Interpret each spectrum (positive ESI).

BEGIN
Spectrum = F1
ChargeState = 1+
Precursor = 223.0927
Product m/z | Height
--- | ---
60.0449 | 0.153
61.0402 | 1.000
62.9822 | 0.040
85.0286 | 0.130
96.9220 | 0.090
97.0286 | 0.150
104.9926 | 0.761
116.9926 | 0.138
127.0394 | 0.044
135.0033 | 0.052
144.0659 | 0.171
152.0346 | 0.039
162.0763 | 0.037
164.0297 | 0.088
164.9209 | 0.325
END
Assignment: Likely formula C7H14N2O6 ([M+H]+, ion C7H15N2O6+). Class: Organooxygen compounds. Confidence 1.00. Observed at 17 s.
Possible structures for C7H14N2O6 [M+H]+ (probability): NC(=O)NC1OC(CO)C(O)C(O)C1O (0.49); something else (0.51)

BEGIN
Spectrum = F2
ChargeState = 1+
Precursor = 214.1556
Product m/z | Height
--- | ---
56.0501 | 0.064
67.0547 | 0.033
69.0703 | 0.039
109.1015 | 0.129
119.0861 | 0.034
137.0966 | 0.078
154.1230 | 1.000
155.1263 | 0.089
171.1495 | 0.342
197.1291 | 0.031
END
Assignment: Assigned ions: 171.1495 C9H19N2O+, 154.1230 C9H16NO+. Ion formula C10H20N3O2+; adduct and structure open. Confidence 0.97. Observed at 112 s.

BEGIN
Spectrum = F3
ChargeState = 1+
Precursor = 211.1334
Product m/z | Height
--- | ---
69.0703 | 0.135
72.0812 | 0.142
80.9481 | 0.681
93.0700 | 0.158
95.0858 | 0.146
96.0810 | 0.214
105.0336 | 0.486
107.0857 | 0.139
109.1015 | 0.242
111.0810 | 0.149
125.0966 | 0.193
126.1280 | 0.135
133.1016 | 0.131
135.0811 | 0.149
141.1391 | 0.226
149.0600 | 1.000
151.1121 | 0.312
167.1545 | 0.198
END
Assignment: Likely formula C12H18O3 ([M+H]+, ion C12H19O3+). Confidence 0.90. Observed at 197 s.

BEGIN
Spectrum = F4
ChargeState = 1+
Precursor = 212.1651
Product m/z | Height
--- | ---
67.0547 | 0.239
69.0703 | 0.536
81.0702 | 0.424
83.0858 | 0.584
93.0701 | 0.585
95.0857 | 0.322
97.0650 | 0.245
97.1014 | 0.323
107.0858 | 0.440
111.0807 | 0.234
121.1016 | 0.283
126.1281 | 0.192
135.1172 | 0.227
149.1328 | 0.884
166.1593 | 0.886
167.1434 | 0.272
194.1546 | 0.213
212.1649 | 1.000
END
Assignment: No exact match. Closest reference: Dodecanedioic acid, O=C(O)CCCCCCCCCCC(=O)O ([M+H-H2O]+ 213.1485), shifted by -0.9840 (+HN -O). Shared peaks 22, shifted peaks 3. That gives C12H22NO2+. The formula is firmer than the structure. Observed at 212 s.

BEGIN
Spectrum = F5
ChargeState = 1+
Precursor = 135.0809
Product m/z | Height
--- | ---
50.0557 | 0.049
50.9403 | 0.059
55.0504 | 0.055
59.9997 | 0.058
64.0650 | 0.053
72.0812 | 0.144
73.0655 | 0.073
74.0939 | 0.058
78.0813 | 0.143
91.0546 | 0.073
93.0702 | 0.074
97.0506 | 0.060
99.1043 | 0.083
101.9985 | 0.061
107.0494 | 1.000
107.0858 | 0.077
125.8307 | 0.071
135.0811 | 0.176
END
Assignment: Likely formula C9H10O ([M+H]+, ion C9H11O+). Confidence 0.93. Observed at 237 s.
Possible structures for C9H10O [M+H]+ (probability): Chromane, c1ccc2c(c1)CCCO2 (0.05); 2-allylphenol, C=CCc1ccccc1O (0.04); Chavicol, C=CCc1ccc(O)cc1 (0.04); something else (0.87)

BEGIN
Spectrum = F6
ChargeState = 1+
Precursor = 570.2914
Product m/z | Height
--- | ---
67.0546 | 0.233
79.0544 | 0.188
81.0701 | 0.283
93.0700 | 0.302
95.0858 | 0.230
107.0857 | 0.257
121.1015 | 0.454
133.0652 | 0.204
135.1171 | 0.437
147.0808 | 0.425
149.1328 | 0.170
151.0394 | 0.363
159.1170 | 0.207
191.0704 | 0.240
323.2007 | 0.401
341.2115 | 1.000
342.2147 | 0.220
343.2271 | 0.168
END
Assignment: Likely formula C28H40O11 ([M+NH4]+, ion C28H44NO11+). Confidence 0.92. Observed at 241 s.

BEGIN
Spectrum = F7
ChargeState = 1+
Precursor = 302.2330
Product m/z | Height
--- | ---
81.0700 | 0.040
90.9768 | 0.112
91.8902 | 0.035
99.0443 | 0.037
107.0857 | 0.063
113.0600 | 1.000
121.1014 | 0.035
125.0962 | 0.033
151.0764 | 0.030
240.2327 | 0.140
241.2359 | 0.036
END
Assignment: Fragments: 240.2327 C15H30NO+, 113.0600 C6H9O2+, 107.0857 C8H11+, 81.0700 C6H9+. Ion formula C16H32NO4+; adduct and structure open. Confidence 0.94. Observed at 258 s.

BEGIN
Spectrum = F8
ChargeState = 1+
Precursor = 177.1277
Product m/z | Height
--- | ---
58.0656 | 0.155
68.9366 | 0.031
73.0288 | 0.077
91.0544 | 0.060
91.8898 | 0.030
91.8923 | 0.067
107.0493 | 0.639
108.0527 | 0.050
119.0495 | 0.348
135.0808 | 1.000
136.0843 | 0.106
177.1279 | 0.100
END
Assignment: Ion formula C12H17O+; adduct and structure open. Confidence 0.99. Observed at 263 s.

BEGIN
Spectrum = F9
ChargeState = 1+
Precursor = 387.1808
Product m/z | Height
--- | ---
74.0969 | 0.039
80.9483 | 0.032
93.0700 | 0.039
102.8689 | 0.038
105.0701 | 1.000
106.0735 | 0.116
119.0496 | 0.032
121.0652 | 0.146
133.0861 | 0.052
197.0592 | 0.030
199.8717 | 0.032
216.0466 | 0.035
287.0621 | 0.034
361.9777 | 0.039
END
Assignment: Likely formula C22H26O6 ([M+H]+, ion C22H27O6+). Confidence 0.91. Observed at 268 s.
Possible structures for C22H26O6 [M+H]+ (probability): Cc1ccc(C2OC3COC(c4ccc(C)cc4)OC3C(C(O)CO)O2)cc1 (0.51); Cc1ccc(C2OCC(C3OC(c4ccc(C)cc4)OC3C(O)CO)O2)cc1 (0.05); Cc1ccc(C2OCC(C(O)C(O)C3COC(c4ccc(C)cc4)O3)O2)cc1 (0.04); something else (0.40)

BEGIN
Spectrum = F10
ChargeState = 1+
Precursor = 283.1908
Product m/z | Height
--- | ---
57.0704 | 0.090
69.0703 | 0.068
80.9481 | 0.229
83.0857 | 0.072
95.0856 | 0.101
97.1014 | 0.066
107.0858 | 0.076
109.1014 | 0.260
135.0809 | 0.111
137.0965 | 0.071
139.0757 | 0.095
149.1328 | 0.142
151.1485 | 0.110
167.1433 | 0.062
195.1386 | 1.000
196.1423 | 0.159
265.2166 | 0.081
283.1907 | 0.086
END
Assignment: Likely formula C16H26O4 ([M+H]+, ion C16H27O4+). Confidence 0.91. Observed at 312 s.

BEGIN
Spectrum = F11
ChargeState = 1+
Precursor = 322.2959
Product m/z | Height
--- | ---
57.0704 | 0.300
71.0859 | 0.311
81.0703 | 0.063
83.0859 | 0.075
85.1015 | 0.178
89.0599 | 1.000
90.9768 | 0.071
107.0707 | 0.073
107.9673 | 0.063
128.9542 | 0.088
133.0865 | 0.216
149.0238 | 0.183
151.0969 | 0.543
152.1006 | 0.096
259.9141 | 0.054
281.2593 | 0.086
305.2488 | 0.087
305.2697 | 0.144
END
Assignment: Likely formula C17H36O4 ([M+NH4]+, ion C17H40NO4+). Class: Organooxygen compounds. Confidence 0.97. Observed at 346 s.
Possible structures for C17H36O4 [M+NH4]+ (probability): 2-[2-(2-undecoxyethoxy)ethoxy]ethanol, CCCCCCCCCCCOCCOCCOCCO (0.30); 2-[2-[2-(9-methyldecoxy)ethoxy]ethoxy]ethanol, CC(C)CCCCCCCCOCCOCCOCCO (0.08); 2-[2-[2-(8-methyldecoxy)ethoxy]ethoxy]ethanol, CCC(C)CCCCCCCOCCOCCOCCO (0.08); 2-[2-[2-(4-methyldecoxy)ethoxy]ethoxy]ethanol, CCCCCCC(C)CCCOCCOCCOCCO (0.06); something else (0.48)

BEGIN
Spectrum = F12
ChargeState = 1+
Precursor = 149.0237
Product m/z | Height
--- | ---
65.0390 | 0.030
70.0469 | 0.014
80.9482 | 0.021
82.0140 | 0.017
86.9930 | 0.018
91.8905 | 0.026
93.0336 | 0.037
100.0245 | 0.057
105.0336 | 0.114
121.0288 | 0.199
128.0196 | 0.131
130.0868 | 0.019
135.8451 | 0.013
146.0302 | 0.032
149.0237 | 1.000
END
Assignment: Ion formula C8H5O3+; adduct and structure open. May be an in-source fragment. Confidence 0.96. Observed at 347 s.

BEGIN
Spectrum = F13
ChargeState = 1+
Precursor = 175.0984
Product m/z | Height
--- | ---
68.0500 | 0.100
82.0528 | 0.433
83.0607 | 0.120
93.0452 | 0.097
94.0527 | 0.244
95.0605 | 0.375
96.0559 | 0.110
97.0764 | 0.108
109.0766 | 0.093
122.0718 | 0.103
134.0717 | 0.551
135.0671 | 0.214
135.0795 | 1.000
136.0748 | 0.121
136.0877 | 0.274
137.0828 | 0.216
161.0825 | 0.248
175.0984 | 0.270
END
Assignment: Ion formula C9H11N4+; adduct and structure open. Confidence 1.00. Observed at 441 s.

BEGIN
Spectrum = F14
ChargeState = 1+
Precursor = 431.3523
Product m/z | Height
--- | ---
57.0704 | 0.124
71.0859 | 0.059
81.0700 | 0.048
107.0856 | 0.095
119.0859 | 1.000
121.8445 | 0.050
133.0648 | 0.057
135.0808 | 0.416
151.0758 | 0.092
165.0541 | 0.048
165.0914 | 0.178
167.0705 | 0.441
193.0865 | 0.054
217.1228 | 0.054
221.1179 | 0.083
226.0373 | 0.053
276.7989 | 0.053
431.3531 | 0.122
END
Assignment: Best ion formula, uncertain: C28H47O3+. Confidence 0.57. Observed at 458 s.

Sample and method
Source: Homo sapiens
Acquired on: Q Exactive
Run details: material: serum
Title: U19 T1000 Serum Untargeted Metabolomics
Repository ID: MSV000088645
